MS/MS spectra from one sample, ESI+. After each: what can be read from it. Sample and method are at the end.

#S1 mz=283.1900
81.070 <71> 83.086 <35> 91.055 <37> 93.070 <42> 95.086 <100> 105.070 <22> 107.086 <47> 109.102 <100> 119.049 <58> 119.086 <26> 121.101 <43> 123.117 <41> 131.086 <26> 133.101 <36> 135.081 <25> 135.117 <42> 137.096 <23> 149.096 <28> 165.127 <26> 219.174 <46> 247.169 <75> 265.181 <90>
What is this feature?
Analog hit: alprostadil | CCCCCC(O)C=CC1C(O)CC(=O)C1CCCCCCC(=O)O | [M+H-H2O]+ | delta -54.0470 | -C4H6. Ion formula C16H27O4+. The formula is firmer than the structure. RT 9.4 min.
Peak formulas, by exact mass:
  81.070 C6H9+
  83.086 C6H11+
  91.055 C7H7+ (C9H20O4 lost)
  93.070 C7H9+ (C9H18O4 lost)
  95.086 C7H11+ (C9H16O4 lost)
  105.070 C8H9+ (C8H18O4 lost)
  107.086 C8H11+ (C8H16O4 lost)
  109.102 C8H13+ (C8H14O4 lost)
  119.086 C9H11+ (C7H16O4 lost)
  123.117 C9H15+ (C7H12O4 lost)
  131.086 C10H11+ (C6H16O4 lost)
  135.117 C10H15+ (C6H12O4 lost)
  219.174 C15H23O+ (CH2O2 + H2O lost)
  247.169 C16H23O2+ (2 H2O lost)
  265.181 C16H25O3+ (H2O lost)

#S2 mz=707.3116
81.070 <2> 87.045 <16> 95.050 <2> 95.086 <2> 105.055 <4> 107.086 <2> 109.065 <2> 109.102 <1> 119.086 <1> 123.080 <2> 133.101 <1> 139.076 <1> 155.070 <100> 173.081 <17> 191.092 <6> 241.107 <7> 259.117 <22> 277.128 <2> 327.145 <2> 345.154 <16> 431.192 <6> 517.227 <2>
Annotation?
Likely formula C32H50O17 ([M+H]+, ion C32H51O17+). Class: Carboxylic acids and derivatives. RT 9.4 min.
Ranked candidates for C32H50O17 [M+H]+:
  CC(O)CC(=O)OC(C)CC(=O)OC(C)CC(=O)OC(C)CC(=O)OC(C)CC(=O)OC(C)CC(=O)OC(C)CC(=O)OC(C)CC(=O)O (in silico) 0.21
  CCC(O)C(=O)OC(CC)C(=O)OC(CC)C(=O)OC(CC)C(=O)OC(CC)C(=O)OC(CC)C(=O)OC(CC)C(=O)OC(CC)C(=O)O 0.05
  none of these 0.74
Peak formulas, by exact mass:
  87.045 C4H7O2+
  105.055 C4H9O3+
  155.070 C8H11O3+
  173.081 C8H13O4+
  191.092 C8H15O5+
  241.107 C12H17O5+
  259.117 C12H19O6+
  345.154 C16H25O8+
  431.192 C20H31O10+

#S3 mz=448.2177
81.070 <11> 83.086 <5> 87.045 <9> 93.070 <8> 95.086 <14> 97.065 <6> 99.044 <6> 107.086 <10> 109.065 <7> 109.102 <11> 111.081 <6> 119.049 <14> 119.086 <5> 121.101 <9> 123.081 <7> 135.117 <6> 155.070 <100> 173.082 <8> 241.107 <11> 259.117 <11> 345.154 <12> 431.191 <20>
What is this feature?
Likely formula C20H30O10 ([M+NH4]+, ion C20H34NO10+). RT 9.4 min.
Ranked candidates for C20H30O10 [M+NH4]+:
  CC1CC(=O)OC(C)CC(=O)OC(C)CC(=O)OC(C)CC(=O)OC(C)CC(=O)O1 0.43
  none of these 0.57
Peak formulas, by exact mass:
  81.070 C6H9+
  83.086 C6H11+
  87.045 C4H7O2+
  93.070 C7H9+
  95.086 C7H11+
  97.065 C6H9O+
  99.044 C5H7O2+
  107.086 C8H11+
  109.065 C7H9O+
  109.102 C8H13+
  111.081 C7H11O+
  119.049 C8H7O+
  119.086 C9H11+
  135.117 C10H15+
  155.070 C8H11O3+
  173.082 C8H13O4+
  241.107 C12H17O5+
  345.154 C16H25O8+ (C4H9NO2 lost)
  431.191 C20H31O10+ (NH3 lost)

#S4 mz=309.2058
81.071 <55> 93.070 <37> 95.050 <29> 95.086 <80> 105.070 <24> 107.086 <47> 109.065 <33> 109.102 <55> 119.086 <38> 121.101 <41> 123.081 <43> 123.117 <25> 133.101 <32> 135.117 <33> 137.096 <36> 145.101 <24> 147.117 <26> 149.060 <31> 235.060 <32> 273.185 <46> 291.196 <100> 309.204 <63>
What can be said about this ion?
No annotation. RT 9.5 min.

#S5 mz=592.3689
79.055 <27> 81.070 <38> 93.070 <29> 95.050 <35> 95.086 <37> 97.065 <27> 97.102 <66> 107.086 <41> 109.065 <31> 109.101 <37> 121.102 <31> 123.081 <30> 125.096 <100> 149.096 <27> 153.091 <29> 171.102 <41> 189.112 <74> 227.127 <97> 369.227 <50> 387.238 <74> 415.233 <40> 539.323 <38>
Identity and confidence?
Likely formula C29H50O11 ([M+NH4]+, ion C29H54NO11+). RT 9.5 min.
Peak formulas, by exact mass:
  79.055 C6H7+
  81.070 C6H9+
  93.070 C7H9+
  95.050 C6H7O+
  95.086 C7H11+
  97.065 C6H9O+
  97.102 C7H13+
  107.086 C8H11+
  109.065 C7H9O+
  109.101 C8H13+
  125.096 C8H13O+
  153.091 C9H13O2+
  171.102 C9H15O3+
  189.112 C9H17O4+
  227.127 C12H19O4+
  369.227 C20H33O6+
  387.238 C20H35O7+
  415.233 C21H35O8+ (C8H19NO3 lost)
  539.323 C29H47O9+ (2 H2O + NH3 lost)

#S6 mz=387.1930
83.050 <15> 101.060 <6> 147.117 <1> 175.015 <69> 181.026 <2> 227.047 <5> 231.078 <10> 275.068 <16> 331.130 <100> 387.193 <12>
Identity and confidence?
Composition C21H32KO4+; not identified further. This ion alone may not settle the call. RT 9.5 min.
Peak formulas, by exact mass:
  83.050 C5H7O+
  101.060 C5H9O2+
  175.015 C8H8KO2+
  227.047 C12H12KO2+ (C9H20O2 lost)
  231.078 C12H16KO2+ (C9H16O2 lost)
  275.068 C13H16KO4+ (C8H16 lost)
  331.130 C17H24KO4+ (C4H8 lost)
  387.193 C21H32KO4+ (precursor)

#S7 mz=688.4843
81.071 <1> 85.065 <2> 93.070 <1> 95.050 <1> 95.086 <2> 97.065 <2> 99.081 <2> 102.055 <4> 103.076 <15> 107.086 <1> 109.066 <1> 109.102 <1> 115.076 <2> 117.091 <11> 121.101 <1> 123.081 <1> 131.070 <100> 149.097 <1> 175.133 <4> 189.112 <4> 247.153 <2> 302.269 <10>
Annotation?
Likely formula C33H66O13 ([M+NH4]+, ion C33H70NO13+). RT 9.5 min.
Ranked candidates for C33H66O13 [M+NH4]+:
  CC(O)COC(C)COC(C)COC(C)COC(C)COC(C)COC(C)COC(C)COC(C)COC(C)COC(C)C(=O)O (in silico) 0.12
  CC(O)COC(C)COC(C)COC(C)COC(C)COC(C)COC(C)COC(C)COC(C)COC(C)COCCC(=O)O 0.06
  none of these 0.82
Peak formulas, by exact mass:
  103.076 C5H11O2+
  117.091 C6H13O2+
  131.070 C6H11O3+
  175.133 C9H19O3+
  189.112 C9H17O4+
  302.269 C17H36NO3+

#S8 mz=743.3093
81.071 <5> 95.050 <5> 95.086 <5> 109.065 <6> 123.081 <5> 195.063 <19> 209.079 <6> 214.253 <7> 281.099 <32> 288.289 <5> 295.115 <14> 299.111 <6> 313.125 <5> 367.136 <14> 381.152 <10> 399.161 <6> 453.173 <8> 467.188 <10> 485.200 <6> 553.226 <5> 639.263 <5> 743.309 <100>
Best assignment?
Likely formula C33H52O17 ([M+Na]+, ion C33H52NaO17+). Class: Carboxylic acids and derivatives. RT 9.6 min.
Ranked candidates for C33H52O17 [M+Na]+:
  COC(=O)CC(C)OC(=O)CC(C)OC(=O)CC(C)OC(=O)CC(C)OC(=O)CC(C)OC(=O)CC(C)OC(=O)CC(C)OC(=O)CC(C)O (in silico) 0.16
  none of these 0.84
Peak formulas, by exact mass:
  81.071 C6H9+
  95.050 C6H7O+
  95.086 C7H11+
  109.065 C7H9O+
  195.063 C8H12NaO4+
  209.079 C9H14NaO4+
  281.099 C12H18NaO6+
  299.111 C12H20NaO7+
  313.125 C13H22NaO7+
  367.136 C16H24NaO8+
  381.152 C17H26NaO8+
  399.161 C26H23O4+
  453.173 C20H30NaO10+
  485.200 C21H34NaO11+
  553.226 C25H38NaO12+ (C8H14O5 lost)
  639.263 C29H44NaO14+ (C4H8O3 lost)
  743.309 C33H52NaO17+ (precursor)

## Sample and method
Study organism: Lingulodinium
MS platform: Q Exactive
Preparation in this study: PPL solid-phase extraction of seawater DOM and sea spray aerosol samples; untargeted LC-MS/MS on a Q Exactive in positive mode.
Method: positive mode
Setting: coastal pier, red tide bloom
Material: sea spray aerosol (PPL extracted)
Dataset: Environmental Metabolomics from Red Tide, Spring 2020 at Scripps Pier (San Diego, Southern California), TOM + SSA
